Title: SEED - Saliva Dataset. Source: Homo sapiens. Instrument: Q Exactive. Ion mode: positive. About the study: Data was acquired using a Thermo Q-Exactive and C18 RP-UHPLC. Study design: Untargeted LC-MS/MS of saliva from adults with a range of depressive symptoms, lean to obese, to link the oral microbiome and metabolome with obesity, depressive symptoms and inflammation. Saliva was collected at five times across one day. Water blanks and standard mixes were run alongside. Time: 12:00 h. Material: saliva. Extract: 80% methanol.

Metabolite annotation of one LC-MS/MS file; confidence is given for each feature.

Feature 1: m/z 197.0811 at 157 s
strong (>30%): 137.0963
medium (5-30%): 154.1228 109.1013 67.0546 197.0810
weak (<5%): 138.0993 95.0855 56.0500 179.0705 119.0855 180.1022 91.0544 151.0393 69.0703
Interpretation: Ion formula probably C10H13O4+.
Peak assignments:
67.0546 C5H7+
109.1013 C8H13+
197.0810 C10H13O4+ (precursor)

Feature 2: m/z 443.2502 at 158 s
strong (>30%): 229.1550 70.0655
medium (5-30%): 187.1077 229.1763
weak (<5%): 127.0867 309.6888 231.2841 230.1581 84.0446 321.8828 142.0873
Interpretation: Ion C20H35N4O7+, likely [M+H]+ of C20H34N4O7; structure open.
Peak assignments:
70.0655 C4H8N+
187.1077 C8H15N2O3+
229.1550 C11H21N2O3+
Ranked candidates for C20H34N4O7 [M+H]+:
CC(C)CC(NC(=O)C1CCCN1C(=O)C(NC(=O)C(N)CC(=O)O)C(C)C)C(=O)O (in silico), p=0.07
CCC(C)C(NC(=O)C1CCCN1C(=O)C(NC(=O)C(N)CC(=O)O)C(C)C)C(=O)O (in silico), p=0.04
none of these, p=0.89

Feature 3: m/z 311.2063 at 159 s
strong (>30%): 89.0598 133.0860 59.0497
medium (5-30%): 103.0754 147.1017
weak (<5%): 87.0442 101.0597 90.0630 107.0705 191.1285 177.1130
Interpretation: Ion C14H31O7+, likely [M+H]+ of C14H30O7; structure open.
Peak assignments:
59.0497 C3H7O+
87.0442 C4H7O2+
89.0598 C4H9O2+
103.0754 C5H11O2+
133.0860 C6H13O3+
147.1017 C7H15O3+
Ranked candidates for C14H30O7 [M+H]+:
CC(O)COC(C)COCCOCCOCCOCCO (in silico), p=0.08
CC(CO)OCC(C)OCCOCCOCCOCCO (in silico), p=0.07
CC(O)COCCOCCOCCOCCOCC(C)O (in silico), p=0.03
none of these, p=0.82

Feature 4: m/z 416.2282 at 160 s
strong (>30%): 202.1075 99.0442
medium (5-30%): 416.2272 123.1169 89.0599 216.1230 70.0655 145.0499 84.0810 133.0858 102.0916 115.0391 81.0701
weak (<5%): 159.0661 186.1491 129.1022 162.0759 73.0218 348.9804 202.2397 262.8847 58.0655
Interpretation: Ion C20H34NO8+, likely [M+H]+ of C20H33NO8; structure open.
Peak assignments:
70.0655 C4H8N+
81.0701 C6H9+
84.0810 C5H10N+
89.0599 C4H9O2+
99.0442 C5H7O2+
102.0916 C5H12NO+
115.0391 C5H7O3+
123.1169 C9H15+
133.0858 C6H13O3+
145.0499 C6H9O4+
202.1075 C9H16NO4+
216.1230 C10H18NO4+
416.2272 C20H34NO8+ (precursor)

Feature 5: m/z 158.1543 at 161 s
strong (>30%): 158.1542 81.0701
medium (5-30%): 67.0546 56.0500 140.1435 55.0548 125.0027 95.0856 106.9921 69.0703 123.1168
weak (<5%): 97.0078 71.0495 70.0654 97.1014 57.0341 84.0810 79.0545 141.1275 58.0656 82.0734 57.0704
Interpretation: Composition C9H20NO+; not identified further.
Peak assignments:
55.0548 C4H7+
56.0500 C3H6N+
57.0341 C3H5O+
67.0546 C5H7+
69.0703 C5H9+
70.0654 C4H8N+
71.0495 C4H7O+
81.0701 C6H9+
84.0810 C5H10N+
95.0856 C7H11+
97.1014 C7H13+
123.1168 C9H15+
140.1435 C9H18N+
158.1542 C9H20NO+ (precursor)

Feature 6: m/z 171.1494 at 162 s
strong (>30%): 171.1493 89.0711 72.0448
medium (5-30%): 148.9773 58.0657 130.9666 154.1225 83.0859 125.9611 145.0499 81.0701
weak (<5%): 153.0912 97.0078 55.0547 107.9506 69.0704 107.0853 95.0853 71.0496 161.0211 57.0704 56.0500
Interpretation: Ion C9H19N2O+, likely [M+H]+ of C9H18N2O; structure open.
Peak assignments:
55.0547 C4H7+
58.0657 C3H8N+
69.0704 C5H9+
72.0448 C3H6NO+
81.0701 C6H9+
83.0859 C6H11+
89.0711 C3H9N2O+
154.1225 C9H16NO+
171.1493 C9H19N2O+ (precursor)
Ranked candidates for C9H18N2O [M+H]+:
3-Cyclohexyl-1,1-dimethylurea, CN(C)C(=O)NC1CCCCC1, p=0.27
none of these, p=0.73

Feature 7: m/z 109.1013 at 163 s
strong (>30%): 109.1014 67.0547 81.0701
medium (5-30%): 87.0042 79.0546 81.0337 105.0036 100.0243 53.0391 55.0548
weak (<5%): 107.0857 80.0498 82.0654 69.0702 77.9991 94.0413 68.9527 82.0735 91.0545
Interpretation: Composition C8H13+; not identified further. May be an in-source fragment.
Peak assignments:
53.0391 C4H5+
55.0548 C4H7+
67.0547 C5H7+
79.0546 C6H7+
81.0701 C6H9+
109.1014 C8H13+ (precursor)

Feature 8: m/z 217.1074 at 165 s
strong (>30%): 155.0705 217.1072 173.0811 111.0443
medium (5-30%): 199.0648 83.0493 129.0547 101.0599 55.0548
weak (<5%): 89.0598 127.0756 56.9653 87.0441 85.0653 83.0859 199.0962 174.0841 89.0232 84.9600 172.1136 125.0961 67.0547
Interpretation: Composition C10H17O5+; not identified further.
Peak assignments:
55.0548 C4H7+
83.0493 C5H7O+
89.0598 C4H9O2+
101.0599 C5H9O2+
111.0443 C6H7O2+
129.0547 C6H9O3+
155.0705 C8H11O3+
173.0811 C8H13O4+
217.1072 C10H17O5+ (precursor)

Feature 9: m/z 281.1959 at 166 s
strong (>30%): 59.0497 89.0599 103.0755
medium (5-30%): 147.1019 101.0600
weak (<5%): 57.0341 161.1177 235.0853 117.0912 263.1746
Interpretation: Ion C13H29O6+, likely [M+H]+ of C13H28O6; structure open.
Peak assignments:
57.0341 C3H5O+
59.0497 C3H7O+
89.0599 C4H9O2+
101.0600 C5H9O2+
103.0755 C5H11O2+
147.1019 C7H15O3+

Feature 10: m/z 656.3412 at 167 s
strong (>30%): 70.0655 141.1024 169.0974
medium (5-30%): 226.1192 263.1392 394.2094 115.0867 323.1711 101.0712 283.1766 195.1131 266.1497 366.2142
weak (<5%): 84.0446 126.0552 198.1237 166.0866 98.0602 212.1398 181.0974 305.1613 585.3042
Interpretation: Ion C32H46N7O8+, likely [M+H]+ of C32H45N7O8; structure open. Class: Polypeptides.
Peak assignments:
70.0655 C4H8N+
84.0446 C4H6NO+
101.0712 C4H9N2O+
115.0867 C5H11N2O+
126.0552 C6H8NO2+
141.1024 C7H13N2O+
169.0974 C8H13N2O2+
195.1131 C10H15N2O2+
198.1237 C9H16N3O2+
226.1192 C10H16N3O3+
263.1392 C14H19N2O3+
266.1497 C13H20N3O3+
394.2094 C18H28N5O5+
Ranked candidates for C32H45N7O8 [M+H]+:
CC(N)C(=O)N1CCCC1C(=O)N1CCCC1C(=O)NC(CCC(N)=O)C(=O)N1CCCC1C(=O)NC(Cc1ccccc1)C(=O)O (in silico), p=0.22
none of these, p=0.78

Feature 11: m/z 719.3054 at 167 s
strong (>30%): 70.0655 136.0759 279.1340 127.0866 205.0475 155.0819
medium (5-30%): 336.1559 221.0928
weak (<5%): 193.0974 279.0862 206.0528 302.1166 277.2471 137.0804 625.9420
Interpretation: Composition C36H43N6O10+; not identified further.
Peak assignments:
70.0655 C4H8N+
127.0866 C6H11N2O+
136.0759 C8H10NO+
155.0819 C7H11N2O2+
205.0475 C7H5N6O2+
221.0928 C11H13N2O3+
279.1340 C14H19N2O4+
336.1559 C16H22N3O5+

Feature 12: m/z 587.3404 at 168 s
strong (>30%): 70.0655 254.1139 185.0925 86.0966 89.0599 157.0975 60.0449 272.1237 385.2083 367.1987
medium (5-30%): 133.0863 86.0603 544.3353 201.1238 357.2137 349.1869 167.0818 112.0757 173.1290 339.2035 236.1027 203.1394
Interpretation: Ion C26H47N6O9+, likely [M+H]+ of C26H46N6O9; structure open.
Peak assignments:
60.0449 C2H6NO+
70.0655 C4H8N+
86.0603 C4H8NO+
86.0966 C5H12N+
89.0599 C4H9O2+
112.0757 C6H10NO+
133.0863 C6H13O3+
157.0975 C7H13N2O2+
167.0818 C8H11N2O2+
173.1290 C8H17N2O2+
185.0925 C8H13N2O3+
201.1238 C9H17N2O3+
203.1394 C9H19N2O3+
236.1027 C11H14N3O3+
254.1139 C11H16N3O4+
272.1237 C11H18N3O5+
339.2035 C16H27N4O4+
367.1987 C17H27N4O5+
385.2083 C17H29N4O6+
544.3353 C25H46N5O8+
